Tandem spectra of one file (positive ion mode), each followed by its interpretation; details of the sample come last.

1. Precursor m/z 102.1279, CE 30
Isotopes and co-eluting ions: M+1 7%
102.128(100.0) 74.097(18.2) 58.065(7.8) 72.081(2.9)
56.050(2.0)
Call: C6H16N+; most likely C6H15N as [M+H]+. No structure assigned. Likely class: Organonitrogen compounds. Retention 0.7 min.
Peak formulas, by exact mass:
  58.065 C3H8N+ (C3H8 lost)
  72.081 C4H10N+ (C2H6 lost)
  74.097 C4H12N+ (C2H4 lost)
  102.128 precursor
Possible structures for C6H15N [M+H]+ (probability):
  Triethylamine, CCN(CC)CC 0.45
  something else 0.55

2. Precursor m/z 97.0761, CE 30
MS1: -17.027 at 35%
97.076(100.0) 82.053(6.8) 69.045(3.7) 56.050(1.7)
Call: Composition C5H9N2+; not identified further. Retention 0.7 min.
Peak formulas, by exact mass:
  56.050 C3H6N+ (C2H3N lost)
  69.045 C3H5N2+ (C2H4 lost)
  97.076 precursor
Possible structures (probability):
  2-ethyl-1H-imidazole, CCc1ncc[nH]1 as [M+H]+ 0.25
  1,3-dimethylimidazolium, Cn1cc[n+](C)c1 as [M]+ 0.06
  something else 0.69

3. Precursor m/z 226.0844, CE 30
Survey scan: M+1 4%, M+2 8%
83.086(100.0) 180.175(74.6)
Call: C9H17KNO3+; most likely C9H17NO3 as [M+K]+. No structure assigned. Likely class: Fatty Acyls. This ion alone may not settle the call. Retention 0.6 min.
Peak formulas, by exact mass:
  83.086 C6H11+

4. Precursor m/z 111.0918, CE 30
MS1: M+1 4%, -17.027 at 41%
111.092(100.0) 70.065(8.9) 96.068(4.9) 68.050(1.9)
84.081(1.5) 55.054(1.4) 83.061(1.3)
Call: Composition C6H11N2+; not identified further. Retention 0.7 min.
Peak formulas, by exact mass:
  55.054 C4H7+ (C2H4N2 lost)
  68.050 C4H6N+ (C2H5N lost)
  70.065 C4H8N+ (C2H3N lost)
  83.061 C4H7N2+ (C2H4 lost)
  84.081 C5H10N+ (HCN lost)
  111.092 precursor

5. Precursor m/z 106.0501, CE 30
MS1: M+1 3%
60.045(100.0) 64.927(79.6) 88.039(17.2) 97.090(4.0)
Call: C3H8NO3+; most likely C3H7NO3 as [M+H]+. No structure assigned. Likely class: Carboxylic acids and derivatives. Retention 0.6 min.
Peak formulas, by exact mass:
  60.045 C2H6NO+ (CH2O2 lost)
  88.039 C3H6NO2+ (H2O lost)
Possible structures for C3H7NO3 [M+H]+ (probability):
  SERINE, NC(CO)C(=O)O 0.41
  something else 0.59

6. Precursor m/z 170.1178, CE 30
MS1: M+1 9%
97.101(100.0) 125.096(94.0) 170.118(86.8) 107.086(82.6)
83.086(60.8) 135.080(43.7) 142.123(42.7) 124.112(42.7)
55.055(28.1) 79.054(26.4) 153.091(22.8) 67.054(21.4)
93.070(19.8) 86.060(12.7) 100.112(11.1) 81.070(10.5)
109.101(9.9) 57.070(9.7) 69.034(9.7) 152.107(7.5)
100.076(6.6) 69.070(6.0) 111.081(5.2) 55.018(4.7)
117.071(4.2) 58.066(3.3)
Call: Composition C9H16NO2+; not identified further. Retention 0.6 min.
Peak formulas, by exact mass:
  55.018 C3H3O+
  55.055 C4H7+
  57.070 C4H9+
  67.054 C5H7+
  69.034 C4H5O+
  69.070 C5H9+
  79.054 C6H7+ (C3H9NO2 lost)
  81.070 C6H9+ (C3H7NO2 lost)
  83.086 C6H11+ (C3H5NO2 lost)
  86.060 C4H8NO+ (C5H8O lost)
  93.070 C7H9+ (C2H7NO2 lost)
  97.101 C7H13+ (C2H3NO2 lost)
  100.076 C5H10NO+ (C4H6O lost)
  100.112 C6H14N+ (C3H2O2 lost)
  107.086 C8H11+ (CH5NO2 lost)
  109.101 C8H13+ (CH3NO2 lost)
  111.081 C7H11O+ (C2H5NO lost)
  117.071 C9H9+ (2 H2O + NH3 lost)
  124.112 C8H14N+ (CH2O2 lost)
  125.096 C8H13O+ (CH3NO lost)
  135.080 C9H11O+ (H2O + NH3 lost)
  142.123 C8H16NO+ (CO lost)
  152.107 C9H14NO+ (H2O lost)
  153.091 C9H13O2+ (NH3 lost)
  170.118 precursor

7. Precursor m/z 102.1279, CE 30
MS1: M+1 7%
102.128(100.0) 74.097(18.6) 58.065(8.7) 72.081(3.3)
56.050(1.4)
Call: C6H16N+; most likely C6H15N as [M+H]+. No structure assigned. Likely class: Organonitrogen compounds. Retention 0.6 min.
Peak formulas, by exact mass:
  58.065 C3H8N+ (C3H8 lost)
  72.081 C4H10N+ (C2H6 lost)
  74.097 C4H12N+ (C2H4 lost)
  102.128 precursor
Possible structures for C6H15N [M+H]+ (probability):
  Triethylamine, CCN(CC)CC 0.45
  something else 0.55

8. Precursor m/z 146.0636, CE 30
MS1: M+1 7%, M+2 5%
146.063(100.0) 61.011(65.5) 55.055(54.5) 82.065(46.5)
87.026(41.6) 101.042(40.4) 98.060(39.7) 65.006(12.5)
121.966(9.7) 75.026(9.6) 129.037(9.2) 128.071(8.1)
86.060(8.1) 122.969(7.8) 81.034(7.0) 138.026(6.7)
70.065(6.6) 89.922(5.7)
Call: Composition C6H12NOS+; not identified further. Likely class: Sulfoxides. Retention 0.6 min.
Peak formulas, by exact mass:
  55.055 C4H7+ (C2H5NOS lost)
  61.011 C2H5S+ (C4H7NO lost)
  65.006 CH5OS+ (C5H7N lost)
  70.065 C4H8N+ (C2H4OS lost)
  75.026 C3H7S+ (C3H5NO lost)
  81.034 C5H5O+ (CH7NS lost)
  82.065 C5H8N+ (CH4OS lost)
  86.060 C4H8NO+ (C2H4S lost)
  87.026 C4H7S+ (C2H5NO lost)
  98.060 C5H8NO+ (CH4S lost)
  101.042 C5H9S+ (CH3NO lost)
  129.037 C6H9OS+ (NH3 lost)
  146.063 precursor

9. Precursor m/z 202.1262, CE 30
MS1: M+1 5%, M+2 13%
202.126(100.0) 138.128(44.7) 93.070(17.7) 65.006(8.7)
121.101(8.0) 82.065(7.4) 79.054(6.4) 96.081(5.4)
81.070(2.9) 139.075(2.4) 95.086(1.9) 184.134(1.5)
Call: 9-methanesulfinylnonanenitrile, C10H19NOS, [M+H]+, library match (level 2). SMILES CS(=O)CCCCCCCCC#N A positional isomer or stereoisomer could give the same spectrum. (Organosulfur compounds / Sulfoxides). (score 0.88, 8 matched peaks). Retention 0.6 min.
Peak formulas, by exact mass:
  79.054 C6H7+
  81.070 C6H9+
  82.065 C5H8N+ (*CCCCC#N)
  93.070 C7H9+
  95.086 C7H11+
  96.081 C6H10N+ (*CCCCCC#N)
  121.101 C9H13+ (CH7NOS lost)
  138.128 C9H16N+ (*CCCCCCCCC#N)
  202.126 precursor

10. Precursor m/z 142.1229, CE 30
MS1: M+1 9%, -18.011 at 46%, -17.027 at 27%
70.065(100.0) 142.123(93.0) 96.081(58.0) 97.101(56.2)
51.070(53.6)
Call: Composition C8H16NO+; not identified further. Retention 0.6 min.
Peak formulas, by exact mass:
  70.065 C4H8N+ (C4H8O lost)
  96.081 C6H10N+ (C2H6O lost)
  97.101 C7H13+ (CH3NO lost)
  142.123 precursor

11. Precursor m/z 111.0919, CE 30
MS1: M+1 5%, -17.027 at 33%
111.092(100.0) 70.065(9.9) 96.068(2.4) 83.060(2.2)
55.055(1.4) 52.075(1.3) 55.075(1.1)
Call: Composition C6H11N2+; not identified further. Retention 0.6 min.
Peak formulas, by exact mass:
  55.055 C4H7+ (C2H4N2 lost)
  70.065 C4H8N+ (C2H3N lost)
  83.060 C4H7N2+ (C2H4 lost)
  111.092 precursor

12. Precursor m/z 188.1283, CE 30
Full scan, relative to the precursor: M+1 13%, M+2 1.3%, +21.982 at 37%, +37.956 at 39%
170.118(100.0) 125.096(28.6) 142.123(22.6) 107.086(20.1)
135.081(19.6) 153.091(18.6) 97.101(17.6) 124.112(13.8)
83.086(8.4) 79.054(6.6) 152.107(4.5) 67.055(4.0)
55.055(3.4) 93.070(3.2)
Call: C9H18NO3+; most likely C9H17NO3 as [M+H]+. No structure assigned. Likely class: Fatty Acyls. Retention 0.6 min.
Peak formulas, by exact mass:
  67.055 C5H7+
  79.054 C6H7+
  83.086 C6H11+
  97.101 C7H13+ (C2H5NO3 lost)
  107.086 C8H11+ (CH7NO3 lost)
  124.112 C8H14N+ (CH2O2 + H2O lost)
  125.096 C8H13O+ (CH5NO2 lost)
  135.081 C9H11O+ (2 H2O + NH3 lost)
  142.123 C8H16NO+ (CH2O2 lost)
  152.107 C9H14NO+ (2 H2O lost)
  153.091 C9H13O2+ (H2O + NH3 lost)
  170.118 C9H16NO2+ (H2O lost)
Possible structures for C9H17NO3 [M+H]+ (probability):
  9-amino-9-oxononanoic acid, NC(=O)CCCCCCCC(=O)O 0.35
  8-amino-7-oxononanoic acid, CC(N)C(=O)CCCCCC(=O)O 0.07
  8-amino-2-methyl-8-oxooctanoic acid, CC(CCCCCC(N)=O)C(=O)O 0.05
  something else 0.53

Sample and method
Organism or sample type: Arabidopsis thaliana
Acquired on: Thermo Q Exactive HF hybrid Orbitrap
Material: plant tissue
Method: HILIC amide, positive mode
Data set: Arabidopsis Nit1 knockout metabolomics
Accession: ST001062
